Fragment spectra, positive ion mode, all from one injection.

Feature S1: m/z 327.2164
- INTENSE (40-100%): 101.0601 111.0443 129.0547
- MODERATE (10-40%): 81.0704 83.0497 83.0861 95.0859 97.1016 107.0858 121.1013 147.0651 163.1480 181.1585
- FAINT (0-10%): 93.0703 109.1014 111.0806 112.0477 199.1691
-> Tentative composition C18H31O5+. Confidence 0.85. Eluted at 4.9 min.
Annotated peaks: 81.0704 = C6H9+ | 83.0497 = C5H7O+ | 83.0861 = C6H11+ | 93.0703 = C7H9+ | 95.0859 = C7H11+ | 97.1016 = C7H13+ | 101.0601 = C5H9O2+ | 107.0858 = C8H11+ | 109.1014 = C8H13+ | 111.0443 = C6H7O2+ | 111.0806 = C7H11O+ | 121.1013 = C9H13+ | 129.0547 = C6H9O3+ | 147.0651 = C6H11O4+ | 163.1480 = C12H19+ | 181.1585 = C12H21O+ | 199.1691 = C12H23O2+

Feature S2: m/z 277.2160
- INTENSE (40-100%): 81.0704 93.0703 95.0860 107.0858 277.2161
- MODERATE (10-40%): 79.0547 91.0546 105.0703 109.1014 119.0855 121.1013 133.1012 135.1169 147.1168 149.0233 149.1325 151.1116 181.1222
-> The ion is C18H29O2+. Confidence 1.00. Eluted at 5.0 min.
Annotated peaks: 79.0547 = C6H7+ | 81.0704 = C6H9+ | 91.0546 = C7H7+ | 93.0703 = C7H9+ | 95.0860 = C7H11+ | 105.0703 = C8H9+ | 107.0858 = C8H11+ | 109.1014 = C8H13+ | 119.0855 = C9H11+ | 121.1013 = C9H13+ | 135.1169 = C10H15+ | 147.1168 = C11H15+ | 149.1325 = C11H17+ | 151.1116 = C10H15O+ | 181.1222 = C11H17O2+ | 277.2161 = precursor

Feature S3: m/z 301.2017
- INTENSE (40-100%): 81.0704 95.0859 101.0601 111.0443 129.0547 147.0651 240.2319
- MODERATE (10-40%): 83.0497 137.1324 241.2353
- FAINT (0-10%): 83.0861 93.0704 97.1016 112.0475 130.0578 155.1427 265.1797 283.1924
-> The ion is C16H29O5+. Confidence 0.98. Eluted at 4.7 min.
Annotated peaks: 81.0704 = C6H9+ | 83.0497 = C5H7O+ | 83.0861 = C6H11+ | 93.0704 = C7H9+ | 95.0859 = C7H11+ | 97.1016 = C7H13+ | 101.0601 = C5H9O2+ | 111.0443 = C6H7O2+ | 129.0547 = C6H9O3+ | 137.1324 = C10H17+ | 147.0651 = C6H11O4+ | 155.1427 = C10H19O+ | 265.1797 = C16H25O3+

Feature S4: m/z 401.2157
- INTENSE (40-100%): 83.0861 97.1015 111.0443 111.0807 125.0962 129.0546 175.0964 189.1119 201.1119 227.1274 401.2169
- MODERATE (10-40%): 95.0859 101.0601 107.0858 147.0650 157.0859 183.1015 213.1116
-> The ion is C20H33O8+. Confidence 0.91. Eluted at 4.8 min.
Annotated peaks: 83.0861 = C6H11+ | 95.0859 = C7H11+ | 97.1015 = C7H13+ | 101.0601 = C5H9O2+ | 107.0858 = C8H11+ | 111.0443 = C6H7O2+ | 111.0807 = C7H11O+ | 125.0962 = C8H13O+ | 129.0546 = C6H9O3+ | 147.0650 = C6H11O4+ | 157.0859 = C8H13O3+ | 175.0964 = C8H15O4+ | 183.1015 = C10H15O3+ | 189.1119 = C9H17O4+ | 201.1119 = C10H17O4+ | 213.1116 = C11H17O4+ | 227.1274 = C12H19O4+ | 401.2169 = precursor

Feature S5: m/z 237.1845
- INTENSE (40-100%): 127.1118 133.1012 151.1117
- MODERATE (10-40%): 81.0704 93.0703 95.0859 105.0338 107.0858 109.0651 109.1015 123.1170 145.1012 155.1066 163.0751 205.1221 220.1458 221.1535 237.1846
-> The ion is C15H25O2+. Confidence 1.00. Eluted at 4.4 min.
Annotated peaks: 81.0704 = C6H9+ | 93.0703 = C7H9+ | 95.0859 = C7H11+ | 105.0338 = C7H5O+ | 107.0858 = C8H11+ | 109.0651 = C7H9O+ | 109.1015 = C8H13+ | 123.1170 = C9H15+ | 127.1118 = C8H15O+ | 151.1117 = C10H15O+ | 155.1066 = C9H15O2+ | 221.1535 = C14H21O2+ | 237.1846 = precursor

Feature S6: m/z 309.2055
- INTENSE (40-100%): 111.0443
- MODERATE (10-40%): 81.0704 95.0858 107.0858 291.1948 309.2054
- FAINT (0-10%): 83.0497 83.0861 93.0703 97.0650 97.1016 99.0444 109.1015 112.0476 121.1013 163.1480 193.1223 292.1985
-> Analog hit: FA 18:3;O2 | [M+H-H2O]+ | delta +15.9949 | +O. That gives C18H29O4+. The scaffold is a hypothesis. Eluted at 4.9 min.
Annotated peaks: 81.0704 = C6H9+ | 83.0497 = C5H7O+ | 83.0861 = C6H11+ | 93.0703 = C7H9+ | 95.0858 = C7H11+ | 97.0650 = C6H9O+ | 97.1016 = C7H13+ | 99.0444 = C5H7O2+ | 107.0858 = C8H11+ | 109.1015 = C8H13+ | 111.0443 = C6H7O2+ | 121.1013 = C9H13+ | 193.1223 = C12H17O2+ | 291.1948 = C18H27O3+ | 309.2054 = precursor

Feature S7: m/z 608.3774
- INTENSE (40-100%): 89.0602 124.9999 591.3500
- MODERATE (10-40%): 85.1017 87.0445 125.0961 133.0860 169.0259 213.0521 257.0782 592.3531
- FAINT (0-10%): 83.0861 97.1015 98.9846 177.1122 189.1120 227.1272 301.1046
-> C26H59NO12P+; most likely C26H55O12P as [M+NH4]+. No structure assigned. Likely class: Organic phosphoric acids and derivatives. Confidence 0.97. Eluted at 4.9 min.
Possible structures for C26H55O12P [M+NH4]+ (probability): 0.13 CCCCCCCCCCOCCOCCOCCOCCOCCOCCOCCOCCOP(=O)(O)O (in silico) | 0.87 none of these
Annotated peaks: 83.0861 = C6H11+ | 85.1017 = C6H13+ | 87.0445 = C4H7O2+ | 89.0602 = C4H9O2+ | 97.1015 = C7H13+ | 98.9846 = H4O4P+ | 124.9999 = C2H6O4P+ | 125.0961 = C8H13O+ | 169.0259 = C4H10O5P+ | 177.1122 = C8H17O4+ | 189.1120 = C9H17O4+ | 213.0521 = C6H14O6P+ | 227.1272 = C12H19O4+ | 257.0782 = C8H18O7P+ | 301.1046 = C10H22O8P+ | 591.3500 = C26H56O12P+

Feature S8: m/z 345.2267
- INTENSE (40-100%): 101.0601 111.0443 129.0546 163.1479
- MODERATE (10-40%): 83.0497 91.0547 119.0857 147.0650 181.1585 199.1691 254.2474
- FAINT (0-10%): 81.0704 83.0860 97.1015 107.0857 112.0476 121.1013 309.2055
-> C18H33O6+; most likely C18H32O6 as [M+H]+. No structure assigned. Confidence 0.99. Eluted at 4.9 min.
Possible structures for C18H32O6 [M+H]+ (probability): 0.12 O=C(O)CCCCCCCCCCCOC(=O)CCCCC(=O)O (in silico) | 0.88 none of these
Annotated peaks: 81.0704 = C6H9+ | 83.0497 = C5H7O+ | 83.0860 = C6H11+ | 91.0547 = C7H7+ | 97.1015 = C7H13+ | 101.0601 = C5H9O2+ | 107.0857 = C8H11+ | 111.0443 = C6H7O2+ | 119.0857 = C9H11+ | 121.1013 = C9H13+ | 129.0546 = C6H9O3+ | 147.0650 = C6H11O4+ | 163.1479 = C12H19+ | 181.1585 = C12H21O+ | 199.1691 = C12H23O2+ | 309.2055 = C18H29O4+

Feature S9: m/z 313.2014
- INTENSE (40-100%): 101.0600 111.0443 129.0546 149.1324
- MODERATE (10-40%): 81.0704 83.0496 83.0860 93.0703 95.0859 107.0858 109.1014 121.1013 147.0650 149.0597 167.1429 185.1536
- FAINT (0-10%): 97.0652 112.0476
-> The ion is C17H29O5+. Confidence 0.99. Eluted at 4.6 min.
Annotated peaks: 81.0704 = C6H9+ | 83.0496 = C5H7O+ | 83.0860 = C6H11+ | 93.0703 = C7H9+ | 95.0859 = C7H11+ | 97.0652 = C6H9O+ | 101.0600 = C5H9O2+ | 107.0858 = C8H11+ | 109.1014 = C8H13+ | 111.0443 = C6H7O2+ | 121.1013 = C9H13+ | 129.0546 = C6H9O3+ | 147.0650 = C6H11O4+ | 149.0597 = C9H9O2+ | 149.1324 = C11H17+ | 167.1429 = C11H19O+ | 185.1536 = C11H21O2+

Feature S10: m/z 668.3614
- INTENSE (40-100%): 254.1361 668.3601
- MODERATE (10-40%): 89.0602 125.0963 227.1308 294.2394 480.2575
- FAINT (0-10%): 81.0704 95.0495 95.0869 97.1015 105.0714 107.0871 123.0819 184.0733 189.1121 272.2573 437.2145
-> C32H55NNaO12+; most likely C32H55NO12 as [M+Na]+. No structure assigned. This ion alone may not settle the call. Confidence 0.91. Eluted at 4.5 min.
Annotated peaks: 81.0704 = C6H9+ | 89.0602 = C4H9O2+ | 95.0495 = C6H7O+ | 97.1015 = C7H13+ | 125.0963 = C8H13O+ | 184.0733 = C10H11NNaO+ | 189.1121 = C9H17O4+ | 227.1308 = C15H17NO+• | 254.1361 = C11H21NNaO4+ | 294.2394 = C16H33NNaO2+ | 437.2145 = C21H34NaO8+ | 668.3601 = precursor

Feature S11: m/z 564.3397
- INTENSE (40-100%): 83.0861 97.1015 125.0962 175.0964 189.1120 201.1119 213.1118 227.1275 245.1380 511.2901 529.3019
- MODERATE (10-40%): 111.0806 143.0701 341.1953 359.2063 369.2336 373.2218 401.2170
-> The ion is C27H50NO11+. Confidence 1.00. Eluted at 4.5 min.
Annotated peaks: 83.0861 = C6H11+ | 97.1015 = C7H13+ | 111.0806 = C7H11O+ | 125.0962 = C8H13O+ | 143.0701 = C7H11O3+ | 175.0964 = C8H15O4+ | 189.1120 = C9H17O4+ | 201.1119 = C10H17O4+ | 213.1118 = C11H17O4+ | 227.1275 = C12H19O4+ | 245.1380 = C12H21O5+ | 341.1953 = C18H29O6+ | 359.2063 = C18H31O7+ | 373.2218 = C19H33O7+ | 401.2170 = C20H33O8+ | 511.2901 = C27H43O9+ | 529.3019 = C27H45O10+

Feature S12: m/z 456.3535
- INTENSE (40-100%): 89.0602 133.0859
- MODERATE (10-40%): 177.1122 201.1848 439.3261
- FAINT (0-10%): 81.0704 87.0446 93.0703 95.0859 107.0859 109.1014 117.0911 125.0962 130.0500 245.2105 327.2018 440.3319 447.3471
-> C22H50NO8+; most likely C22H46O8 as [M+NH4]+. No structure assigned. Likely class: Organooxygen compounds. Confidence 0.98. Eluted at 4.8 min.
Possible structures for C22H46O8 [M+NH4]+ (probability): 0.50 CCCCCCCCOCCOCCOCCOCCOCCOCCOCCO | 0.07 CCCCC(CC)COCCOCCOCCOCCOCCOCCOCCO | 0.43 none of these
Annotated peaks: 81.0704 = C6H9+ | 87.0446 = C4H7O2+ | 89.0602 = C4H9O2+ | 93.0703 = C7H9+ | 95.0859 = C7H11+ | 107.0859 = C8H11+ | 109.1014 = C8H13+ | 117.0911 = C6H13O2+ | 125.0962 = C8H13O+ | 177.1122 = C8H17O4+ | 201.1848 = C12H25O2+ | 245.2105 = C14H29O3+ | 327.2018 = C14H31O8+ | 439.3261 = C22H47O8+

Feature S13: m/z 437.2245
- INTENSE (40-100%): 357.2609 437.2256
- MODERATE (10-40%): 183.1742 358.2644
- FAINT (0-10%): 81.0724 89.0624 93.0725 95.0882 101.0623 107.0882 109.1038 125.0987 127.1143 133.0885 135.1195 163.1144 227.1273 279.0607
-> Unknown. Eluted at 4.8 min.

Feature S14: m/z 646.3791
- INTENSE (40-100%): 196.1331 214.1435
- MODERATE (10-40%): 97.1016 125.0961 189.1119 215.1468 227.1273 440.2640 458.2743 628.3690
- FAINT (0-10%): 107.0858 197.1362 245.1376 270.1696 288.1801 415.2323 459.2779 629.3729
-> C32H56NO12+; most likely C32H55NO12 as [M+H]+. No structure assigned. Likely class: Glycerolipids. Confidence 0.98. Eluted at 4.5 min.
Annotated peaks: 97.1016 = C7H13+ | 107.0858 = C8H11+ | 125.0961 = C8H13O+ | 189.1119 = C9H17O4+ | 196.1331 = C11H18NO2+ | 214.1435 = C11H20NO3+ | 227.1273 = C12H19O4+ | 245.1376 = C12H21O5+ | 270.1696 = C14H24NO4+ | 288.1801 = C14H26NO5+ | 415.2323 = C21H35O8+ | 440.2640 = C23H38NO7+ | 458.2743 = C23H40NO8+ | 628.3690 = C32H54NO11+

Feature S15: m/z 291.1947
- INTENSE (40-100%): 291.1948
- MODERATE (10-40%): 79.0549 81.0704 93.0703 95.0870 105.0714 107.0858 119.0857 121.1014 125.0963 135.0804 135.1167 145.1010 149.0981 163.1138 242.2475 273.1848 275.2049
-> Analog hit: FA 18:4 | [M+H]+ | delta +13.9793 | +O -H2. Likely C18H26O3, observed as [M+H]+. The scaffold is a hypothesis. Eluted at 4.5 min.
Annotated peaks: 79.0549 = C6H7+ | 81.0704 = C6H9+ | 93.0703 = C7H9+ | 107.0858 = C8H11+ | 119.0857 = C9H11+ | 121.1014 = C9H13+ | 135.0804 = C9H11O+ | 135.1167 = C10H15+ | 145.1010 = C11H13+ | 273.1848 = C18H25O2+ | 291.1948 = precursor

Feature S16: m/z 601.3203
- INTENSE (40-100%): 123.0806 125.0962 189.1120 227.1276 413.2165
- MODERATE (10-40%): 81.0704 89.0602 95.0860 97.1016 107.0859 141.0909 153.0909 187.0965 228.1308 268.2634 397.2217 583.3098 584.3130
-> C30H49O12+; most likely C30H48O12 as [M+H]+. No structure assigned. Confidence 0.92. Eluted at 4.8 min.
Annotated peaks: 81.0704 = C6H9+ | 89.0602 = C4H9O2+ | 95.0860 = C7H11+ | 97.1016 = C7H13+ | 107.0859 = C8H11+ | 123.0806 = C8H11O+ | 125.0962 = C8H13O+ | 141.0909 = C8H13O2+ | 153.0909 = C9H13O2+ | 187.0965 = C9H15O4+ | 189.1120 = C9H17O4+ | 227.1276 = C12H19O4+ | 397.2217 = C21H33O7+ | 413.2165 = C21H33O8+ | 583.3098 = C30H47O11+

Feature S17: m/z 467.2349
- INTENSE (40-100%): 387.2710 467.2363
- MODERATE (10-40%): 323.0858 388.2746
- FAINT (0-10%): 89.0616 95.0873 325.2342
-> Not annotated. Eluted at 4.5 min.

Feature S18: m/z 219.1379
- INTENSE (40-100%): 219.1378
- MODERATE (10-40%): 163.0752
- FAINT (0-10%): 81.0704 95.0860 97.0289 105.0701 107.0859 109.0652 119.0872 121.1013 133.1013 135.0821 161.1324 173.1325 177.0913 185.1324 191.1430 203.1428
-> The ion is C14H19O2+. Confidence 0.99. Eluted at 4.4 min.
Annotated peaks: 81.0704 = C6H9+ | 95.0860 = C7H11+ | 97.0289 = C5H5O2+ | 105.0701 = C8H9+ | 107.0859 = C8H11+ | 109.0652 = C7H9O+ | 121.1013 = C9H13+ | 161.1324 = C12H17+ | 163.0752 = C10H11O2+ | 173.1325 = C13H17+ | 177.0913 = C11H13O2+ | 191.1430 = C13H19O+ | 219.1378 = precursor

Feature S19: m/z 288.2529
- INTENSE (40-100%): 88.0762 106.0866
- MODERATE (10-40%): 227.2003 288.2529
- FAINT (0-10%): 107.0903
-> [M+H]+ of Lauryl diethanolamide (C16H33NO3); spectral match. N(CCO)(CCO)C(=O)CCCCCCCCCCC Chain, branch and double-bond positions are not determined. Compound class: Lipids and lipid-like molecules > Fatty Acyls. Eluted at 4.9 min.
Annotated peaks: 88.0762 = C4H10NO+ | 106.0866 = C4H12NO2+ | 227.2003 = C14H27O2+ | 288.2529 = precursor

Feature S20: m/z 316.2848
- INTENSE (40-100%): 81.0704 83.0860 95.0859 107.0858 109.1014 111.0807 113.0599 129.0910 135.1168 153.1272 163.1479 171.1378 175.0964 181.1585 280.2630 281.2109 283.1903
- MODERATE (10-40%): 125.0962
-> The ion is C18H38NO3+. Confidence 0.91. Eluted at 4.6 min.
Annotated peaks: 81.0704 = C6H9+ | 83.0860 = C6H11+ | 95.0859 = C7H11+ | 107.0858 = C8H11+ | 109.1014 = C8H13+ | 111.0807 = C7H11O+ | 113.0599 = C6H9O2+ | 125.0962 = C8H13O+ | 129.0910 = C7H13O2+ | 135.1168 = C10H15+ | 153.1272 = C10H17O+ | 163.1479 = C12H19+ | 171.1378 = C10H19O2+ | 280.2630 = C18H34NO+

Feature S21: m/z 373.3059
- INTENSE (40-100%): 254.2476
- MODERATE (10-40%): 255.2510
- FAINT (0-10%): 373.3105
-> C20H41N2O4+; most likely C20H40N2O4 as [M+H]+. No structure assigned. Likely class: Carboxylic acids and derivatives. Confidence 0.96. Eluted at 4.8 min.
Possible structures for C20H40N2O4 [M+H]+ (probability): 0.51 CCCCCCCCCCCCCC(=O)NCCN(CCO)CC(=O)O | 0.49 none of these
Annotated peaks: 254.2476 = C16H32NO+ | 373.3105 = precursor

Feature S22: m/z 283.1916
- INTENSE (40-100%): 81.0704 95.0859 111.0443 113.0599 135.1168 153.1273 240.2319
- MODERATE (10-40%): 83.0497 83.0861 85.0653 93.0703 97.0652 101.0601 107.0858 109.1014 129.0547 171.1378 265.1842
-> The ion is C16H27O4+. Confidence 0.98. Eluted at 4.6 min.
Annotated peaks: 81.0704 = C6H9+ | 83.0497 = C5H7O+ | 83.0861 = C6H11+ | 85.0653 = C5H9O+ | 93.0703 = C7H9+ | 95.0859 = C7H11+ | 97.0652 = C6H9O+ | 101.0601 = C5H9O2+ | 107.0858 = C8H11+ | 109.1014 = C8H13+ | 111.0443 = C6H7O2+ | 113.0599 = C6H9O2+ | 129.0547 = C6H9O3+ | 135.1168 = C10H15+ | 153.1273 = C10H17O+ | 171.1378 = C10H19O2+

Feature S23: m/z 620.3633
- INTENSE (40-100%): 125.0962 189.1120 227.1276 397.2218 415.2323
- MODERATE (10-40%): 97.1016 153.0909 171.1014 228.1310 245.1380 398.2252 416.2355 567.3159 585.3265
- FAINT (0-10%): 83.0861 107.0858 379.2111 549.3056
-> Tentative composition C30H54NO12+. Eluted at 4.9 min.
Annotated peaks: 83.0861 = C6H11+ | 97.1016 = C7H13+ | 107.0858 = C8H11+ | 125.0962 = C8H13O+ | 153.0909 = C9H13O2+ | 171.1014 = C9H15O3+ | 189.1120 = C9H17O4+ | 227.1276 = C12H19O4+ | 245.1380 = C12H21O5+ | 397.2218 = C21H33O7+ | 415.2323 = C21H35O8+ | 549.3056 = C30H45O9+ | 567.3159 = C30H47O10+ | 585.3265 = C30H49O11+

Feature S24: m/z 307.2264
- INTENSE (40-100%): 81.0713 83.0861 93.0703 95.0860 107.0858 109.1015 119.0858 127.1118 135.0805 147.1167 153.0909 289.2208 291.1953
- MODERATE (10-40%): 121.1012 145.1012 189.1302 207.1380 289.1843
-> C19H31O3+; most likely C19H30O3 as [M+H]+. No structure assigned. Confidence 0.79. Eluted at 4.7 min.
Annotated peaks: 83.0861 = C6H11+ | 93.0703 = C7H9+ | 95.0860 = C7H11+ | 107.0858 = C8H11+ | 109.1015 = C8H13+ | 119.0858 = C9H11+ | 121.1012 = C9H13+ | 127.1118 = C8H15O+ | 135.0805 = C9H11O+ | 145.1012 = C11H13+ | 147.1167 = C11H15+ | 153.0909 = C9H13O2+ | 207.1380 = C13H19O2+ | 291.1953 = C18H27O3+

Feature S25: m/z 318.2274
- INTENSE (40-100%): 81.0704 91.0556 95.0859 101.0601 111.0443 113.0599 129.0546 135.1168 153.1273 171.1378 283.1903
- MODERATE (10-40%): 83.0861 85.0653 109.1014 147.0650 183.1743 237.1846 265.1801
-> C16H32NO5+; most likely C16H28O5 as [M+NH4]+. No structure assigned. Confidence 0.97. Eluted at 4.7 min.
Annotated peaks: 81.0704 = C6H9+ | 83.0861 = C6H11+ | 85.0653 = C5H9O+ | 95.0859 = C7H11+ | 101.0601 = C5H9O2+ | 109.1014 = C8H13+ | 111.0443 = C6H7O2+ | 113.0599 = C6H9O2+ | 129.0546 = C6H9O3+ | 135.1168 = C10H15+ | 147.0650 = C6H11O4+ | 153.1273 = C10H17O+ | 171.1378 = C10H19O2+ | 183.1743 = C12H23O+ | 237.1846 = C15H25O2+ | 265.1801 = C16H25O3+ | 283.1903 = C16H27O4+

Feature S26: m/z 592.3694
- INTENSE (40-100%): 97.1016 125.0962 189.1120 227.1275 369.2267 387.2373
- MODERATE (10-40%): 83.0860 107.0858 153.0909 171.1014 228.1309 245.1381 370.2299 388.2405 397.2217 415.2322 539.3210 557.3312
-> C29H54NO11+; most likely C29H50O11 as [M+NH4]+. No structure assigned. Confidence 1.00. Eluted at 4.8 min.
Annotated peaks: 83.0860 = C6H11+ | 97.1016 = C7H13+ | 107.0858 = C8H11+ | 125.0962 = C8H13O+ | 153.0909 = C9H13O2+ | 171.1014 = C9H15O3+ | 189.1120 = C9H17O4+ | 227.1275 = C12H19O4+ | 245.1381 = C12H21O5+ | 369.2267 = C20H33O6+ | 387.2373 = C20H35O7+ | 415.2322 = C21H35O8+ | 539.3210 = C29H47O9+ | 557.3312 = C29H49O10+

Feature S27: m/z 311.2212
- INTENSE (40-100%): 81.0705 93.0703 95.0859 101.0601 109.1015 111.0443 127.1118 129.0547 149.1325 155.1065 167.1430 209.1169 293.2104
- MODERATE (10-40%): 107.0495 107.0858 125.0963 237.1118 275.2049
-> The ion is C18H31O4+. Confidence 0.99. Eluted at 4.6 min.
Annotated peaks: 81.0705 = C6H9+ | 93.0703 = C7H9+ | 95.0859 = C7H11+ | 101.0601 = C5H9O2+ | 107.0495 = C7H7O+ | 107.0858 = C8H11+ | 109.1015 = C8H13+ | 111.0443 = C6H7O2+ | 125.0963 = C8H13O+ | 127.1118 = C8H15O+ | 129.0547 = C6H9O3+ | 149.1325 = C11H17+ | 155.1065 = C9H15O2+ | 167.1430 = C11H19O+ | 209.1169 = C12H17O3+ | 293.2104 = C18H29O3+

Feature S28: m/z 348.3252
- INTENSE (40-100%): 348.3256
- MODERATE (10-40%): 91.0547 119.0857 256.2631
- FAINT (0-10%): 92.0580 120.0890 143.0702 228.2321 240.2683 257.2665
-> The ion is C23H42NO+. Likely class: Benzene and substituted derivatives. Confidence 0.99. Eluted at 4.5 min.
Annotated peaks: 91.0547 = C7H7+ | 119.0857 = C9H11+ | 228.2321 = C14H30NO+ | 240.2683 = C16H34N+ | 256.2631 = C16H34NO+ | 348.3256 = precursor

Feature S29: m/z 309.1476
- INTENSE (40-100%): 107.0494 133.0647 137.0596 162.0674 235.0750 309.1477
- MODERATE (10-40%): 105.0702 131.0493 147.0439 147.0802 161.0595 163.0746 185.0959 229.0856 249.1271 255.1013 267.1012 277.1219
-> The ion is C20H21O3+. Confidence 0.98. Eluted at 4.5 min.
Annotated peaks: 105.0702 = C8H9+ | 107.0494 = C7H7O+ | 131.0493 = C9H7O+ | 133.0647 = C9H9O+ | 137.0596 = C8H9O2+ | 147.0439 = C9H7O2+ | 147.0802 = C10H11O+ | 161.0595 = C10H9O2+ | 162.0674 = C10H10O2+• | 163.0746 = C10H11O2+ | 185.0959 = C13H13O+ | 229.0856 = C14H13O3+ | 235.0750 = C16H11O2+ | 249.1271 = C18H17O+ | 255.1013 = C16H15O3+ | 267.1012 = C17H15O3+ | 277.1219 = C19H17O2+ | 309.1477 = precursor

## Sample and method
Source given for the study: environmental samples
MS platform: Q-Exactive
Preparation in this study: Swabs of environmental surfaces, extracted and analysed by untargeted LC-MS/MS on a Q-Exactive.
Material: environmental swab
Setting: human habitat
Study: MS Human Habitat Group 2
